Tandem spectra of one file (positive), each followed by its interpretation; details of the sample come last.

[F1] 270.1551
{"70.066","16"|"73.065","39" <C4H9O+ (loss of C6H15NO6)>|"81.034","42" <C5H5O+ (loss of C5H19NO6)>|"85.029","100" <C4H5O2+ (loss of C6H19NO5)>|"105.071","66" <C8H9+ (loss of C2H15NO7)>|"107.050","31" <C7H7O+ (loss of C3H17NO6)>|"110.061","17"|"121.066","13" <C8H9O+ (loss of C2H15NO6)>|"122.061","13"|"126.056","58"|"127.039","43" <C6H7O3+ (loss of C4H17NO4)>|"137.060","15" <C8H9O2+ (loss of C2H15NO5)>|"145.050","20" <C6H9O4+ (loss of C4H15NO3)>|"158.154","16" <C9H20NO+ (loss of CH4O6)>|"165.067","30"|"201.038","18"|"252.087","18"|"253.120","17"}
Call: Ion formula C10H24NO7+; adduct and structure open. (p = 0.94). tR 2.9 min.

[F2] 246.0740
{"69.034","21" <C4H5O+ (loss of C7H8NNaO3)>|"81.034","31" <C5H5O+ (loss of C6H8NNaO3)>|"84.081","19" <C5H10N+ (loss of C6H3NaO4)>|"85.029","25" <C4H5O2+ (loss of C7H8NNaO2)>|"85.065","26" <C5H9O+ (loss of C6H4NNaO3)>|"97.029","29" <C5H5O2+ (loss of C6H8NNaO2)>|"107.050","19" <C7H7O+ (loss of C4H6NNaO3)>|"108.081","21" <C7H10N+ (loss of C4H3NaO4)>|"109.029","20" <C6H5O2+ (loss of C5H8NNaO2)>|"121.065","23" <C8H9O+ (loss of C3H4NNaO3)>|"127.039","53" <C6H7O3+ (loss of C5H6NNaO)>|"145.967","30"|"146.060","52" <C9H8NO+ (loss of C2H5NaO3)>|"188.071","100" <C11H10NO2+ (loss of H3NaO2)>|"191.973","42"|"228.121","31"|"229.098","21"|"246.075","33" <precursor>}
Call: Ion formula C11H13NNaO4+; adduct and structure open. Another ion of the same compound would help confirm this. (p = 0.97). tR 2.8 min.

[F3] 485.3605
{"62.061","1"|"81.071","5" <C6H9+>|"84.082","9" <C5H10N+>|"102.092","100" <C5H12NO+>|"103.095","5"|"123.118","9" <C9H15+>|"128.107","7" <C7H14NO+>|"184.170","3"|"247.081","1"|"302.198","5" <C15H28NO5+ (loss of C11H21NO)>|"485.360","61" <precursor>}
Call: Ion C26H49N2O6+, likely [M+H]+ of C26H48N2O6; structure open. Class: Piperidines. (p = 0.98). tR 3.0 min.
Candidates for C26H48N2O6 [M+H]+, with the chance of each: 0.56 CC1(C)CC(OC(=O)CCC(=O)OC2CC(C)(C)N(CCO)C(C)(C)C2)CC(C)(C)N1CCO; 0.04 CCON1C(C)(C)CC(OC(=O)CCC(=O)OC2CC(C)(C)N(OCC)C(C)(C)C2)CC1(C)C; 0.40 none of these

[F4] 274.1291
{"60.082","9"|"70.066","8"|"81.034","17" <C5H5O+ (loss of C7H15NO5)>|"85.029","39" <C4H5O2+ (loss of C8H15NO4)>|"107.049","26" <C7H7O+ (loss of C5H13NO5)>|"121.066","7" <C8H9O+ (loss of C4H11NO5)>|"125.108","8"|"127.039","10" <C6H7O3+ (loss of C6H13NO3)>|"133.065","100" <C9H9O+ (loss of C3H11NO5)>|"134.069","9"|"136.076","70"|"233.091","8"|"257.056","9"}
Call: Ion formula C12H20NO6+; adduct and structure open. (p = 0.99). tR 3.3 min.

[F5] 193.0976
{"58.066","4"|"69.034","4" <C4H5O+ (loss of C6H8N2O)>|"86.061","100" <C4H8NO+ (loss of C6H5NO)>|"87.064","5"|"98.061","24" <C5H8NO+ (loss of C5H5NO)>|"108.045","5" <C6H6NO+ (loss of C4H7NO)>|"120.081","8" <C8H10N+ (loss of C2H3NO2)>|"126.056","6" <C6H8NO2+ (loss of C4H5N)>|"134.060","4"|"135.044","13" <C8H7O2+ (loss of C2H6N2)>|"136.076","8" <C8H10NO+ (loss of C2H3NO)>|"148.076","21" <C9H10NO+ (loss of CH3NO)>|"164.071","6" <C9H10NO2+ (loss of CH3N)>|"165.103","14" <C9H13N2O+ (loss of CO)>|"166.087","6" <C9H12NO2+ (loss of HCN)>|"176.071","10" <C10H10NO2+ (loss of NH3)>|"176.106","5"|"193.098","13" <precursor>}
Call: Ion formula C10H13N2O2+; adduct and structure open. (p = 0.99). tR 3.2 min.

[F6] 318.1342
{"70.066","14" <C4H8N+>|"78.100","1"|"91.060","1"|"107.050","100" <C7H7O+>|"108.053","7"|"152.071","2"|"154.087","2"|"156.103","1"|"166.087","2"|"176.071","2"|"176.107","7" <C11H14NO+ (loss of C6H6O4)>|"194.082","43" <C10H12NO3+ (loss of C7H8O2)>|"195.085","6"|"212.092","70" <C10H14NO4+ (loss of C7H6O)>|"213.094","7"|"301.118","2"|"318.133","38" <precursor>}
Call: Tentative composition C17H20NO5+. (p = 0.53). tR 3.2 min.

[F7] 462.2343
{"85.029","4"|"113.060","4"|"119.086","4" <C9H11+>|"123.044","5" <C7H7O2+>|"135.081","6" <C9H11O+>|"145.101","4"|"147.081","4" <C10H11O+>|"159.081","4"|"171.118","3"|"175.076","4" <C11H11O2+>|"175.111","3"|"175.791","3"|"201.128","3"|"203.108","3"|"229.123","4"|"247.135","18" <C15H19O3+>|"265.144","100" <C15H21O4+ (loss of C6H15NO6)>|"266.148","21"}
Call: Ion C21H36NO10+, likely [M+NH4]+ of C21H32O10; structure open. Class: Prenol lipids. (p = 0.94). tR 2.9 min.
Candidates for C21H32O10 [M+NH4]+, with the chance of each: 0.43 dihydrophaseic acid 4-O-glucoside, CC(C=CC1(O)C2(C)COC1(C)CC(OC1OC(CO)C(O)C(O)C1O)C2)=CC(=O)O; 0.11 CC1C2(OC3OC(CO)C(O)C(O)C3O)CC34CC(=O)OC3(CC(O)C4C)C1(C)CO2; 0.46 none of these

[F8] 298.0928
{"57.071","8" <C4H9+>|"105.070","34" <C8H9+ (loss of C5H7NO7)>|"107.050","13" <C7H7O+ (loss of C6H9NO6)>|"114.962","11"|"119.049","9" <C8H7O+ (loss of C5H9NO6)>|"130.939","78"|"136.076","100" <C8H10NO+ (loss of C5H6O6)>|"137.060","14" <C8H9O2+ (loss of C5H7NO5)>|"148.113","8" <C10H14N+ (loss of C3H2O7)>|"165.055","9" <C9H9O3+ (loss of C4H7NO4)>|"173.060","10" <C11H9O2+ (loss of C2H7NO5)>|"187.002","70"|"216.066","27" <C12H10NO3+ (loss of CH6O4)>|"234.078","52" <C12H12NO4+ (loss of CH2O2 + H2O)>|"235.079","10"|"243.064","23"|"252.088","65" <C12H14NO5+ (loss of CH2O2)>|"280.155","41"}
Call: Ion C13H16NO7+, likely [M+H]+ of C13H15NO7; structure open. Class: Carboxylic acids and derivatives. (p = 0.98). tR 3.1 min.

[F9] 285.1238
{"81.034","1"|"84.081","1"|"86.060","1"|"105.070","4" <C8H9+ (loss of C8H8N2O3)>|"106.074","3"|"107.050","100" <C7H7O+ (loss of C9H10N2O2)>|"108.053","8"|"116.958","2"|"121.066","1"|"123.043","2"|"126.092","10" <C7H12NO+ (loss of C9H5NO2)>|"137.060","2"|"164.094","4"|"179.082","72" <C9H11N2O2+ (loss of C7H6O)>|"180.086","9"|"185.043","5"|"267.143","9"|"285.124","38" <precursor>}
Call: Ion formula C16H17N2O3+; adduct and structure open. (p = 0.99). tR 2.9 min.

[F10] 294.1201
{"69.034","11" <C4H5O+>|"81.034","2"|"86.097","1"|"99.045","7" <C5H7O2+ (loss of C7H9N5O2)>|"107.050","3"|"108.045","3"|"127.039","2"|"136.062","100" <C5H6N5+ (loss of C7H10O4)>|"137.067","2"|"149.024","3"|"149.086","2"|"187.072","2"|"235.106","2"|"277.083","3"|"277.118","2"}
Call: Ion C12H16N5O4+, likely [M+H]+ of C12H15N5O4; structure open. (p = 0.95). tR 3.0 min.
Candidates for C12H15N5O4 [M+H]+, with the chance of each: 0.23 COC(=O)C1CC(n2cnc3c(N)ncnc32)OC1CO; 0.03 CC(=O)OC1CC(n2cnc3c(N)ncnc32)OC1CO; 0.74 none of these

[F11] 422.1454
{"69.034","5" <C4H5O+>|"70.066","3" <C4H8N+>|"73.029","3" <C3H5O2+>|"85.029","11" <C4H5O2+>|"101.024","10" <C4H5O3+>|"107.049","3"|"127.039","11" <C6H7O3+>|"142.066","62" <C10H8N+>|"143.071","4"|"144.081","3" <C10H10N+>|"160.076","71" <C10H10NO+>|"161.079","4"|"172.949","3"|"255.005","3"|"422.146","100" <precursor>}
Call: Tentative composition C20H24NO9+. (p = 0.65). tR 2.8 min.

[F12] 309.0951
{"69.034","6" <C4H5O+>|"81.034","5" <C5H5O+>|"85.029","12" <C4H5O2+>|"97.029","3" <C5H5O2+>|"109.029","11" <C6H5O2+>|"121.065","2" <C8H9O+ (loss of C5H9NaO6)>|"127.040","10" <C6H7O3+ (loss of C7H11NaO4)>|"137.060","6" <C8H9O2+ (loss of C5H9NaO5)>|"184.096","3"|"187.061","8" <C8H11O5+ (loss of C5H7NaO2)>|"203.053","45" <C6H12NaO6+ (loss of C7H6O)>|"204.056","2"|"205.071","17" <C8H13O6+ (loss of C5H5NaO)>|"214.110","2"|"273.125","9"|"274.108","11"|"292.118","5"|"309.095","100" <precursor>}
Call: Ion C13H18NaO7+, likely [M+Na]+ of C13H18O7; structure open. (p = 0.95). tR 3.0 min.

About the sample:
Organism or sample type: Cyrtopodium glutiniferum
Acquired on: Q Exactive Plus
Preparation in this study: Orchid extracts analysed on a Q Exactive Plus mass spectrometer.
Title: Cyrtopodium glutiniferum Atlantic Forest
